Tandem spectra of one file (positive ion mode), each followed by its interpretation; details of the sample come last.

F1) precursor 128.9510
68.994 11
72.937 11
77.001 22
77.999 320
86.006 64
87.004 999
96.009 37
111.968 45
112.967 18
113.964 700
No confident match or formula. Elutes at 507 s.

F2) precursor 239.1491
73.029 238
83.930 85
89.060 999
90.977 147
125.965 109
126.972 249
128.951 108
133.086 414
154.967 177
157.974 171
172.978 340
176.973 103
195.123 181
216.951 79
Ion C10H23O6+, likely [M+H]+ of C10H22O6; structure open. Estimated probability 0.92. Elutes at 510 s.
Candidates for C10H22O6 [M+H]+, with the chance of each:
43% pentaethylene glycol, OCCOCCOCCOCCOCCO
57% not listed
Annotated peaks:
73.029: C3H5O2+
89.060: C4H9O2+
133.086: C6H13O3+
195.123: C8H19O5+

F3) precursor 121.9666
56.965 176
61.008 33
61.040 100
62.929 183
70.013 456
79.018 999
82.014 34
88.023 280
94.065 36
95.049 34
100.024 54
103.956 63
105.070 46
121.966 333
Unassigned. Elutes at 529 s.

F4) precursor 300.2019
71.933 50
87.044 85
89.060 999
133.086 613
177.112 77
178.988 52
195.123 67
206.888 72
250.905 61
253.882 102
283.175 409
Hexaethylene glycol, OCCOCCOCCOCCOCCOCCO or a close isomer (C12H26O7, [M+NH4]+). Likely class: Organooxygen compounds. Estimated probability 0.93. Elutes at 565 s.
Candidates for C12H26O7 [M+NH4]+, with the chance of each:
46% Hexaethylene glycol, OCCOCCOCCOCCOCCOCCO
54% not listed
Annotated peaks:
87.044: C4H7O2+
89.060: C4H9O2+
133.086: C6H13O3+
195.123: C8H19O5+
283.175: C12H27O7+

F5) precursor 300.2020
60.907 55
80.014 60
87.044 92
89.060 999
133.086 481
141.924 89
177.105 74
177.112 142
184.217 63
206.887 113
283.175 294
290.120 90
Hexaethylene glycol, OCCOCCOCCOCCOCCOCCO or a close isomer (C12H26O7, [M+NH4]+). Estimated probability 0.91. Elutes at 597 s.
Candidates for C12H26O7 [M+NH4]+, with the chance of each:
46% Hexaethylene glycol, OCCOCCOCCOCCOCCOCCO
54% not listed
Annotated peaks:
87.044: C4H7O2+
89.060: C4H9O2+
133.086: C6H13O3+
283.175: C12H27O7+

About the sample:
Instrument: Q Exactive
Study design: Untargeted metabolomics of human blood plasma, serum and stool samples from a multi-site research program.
Sample metadata: run type: blank
Title: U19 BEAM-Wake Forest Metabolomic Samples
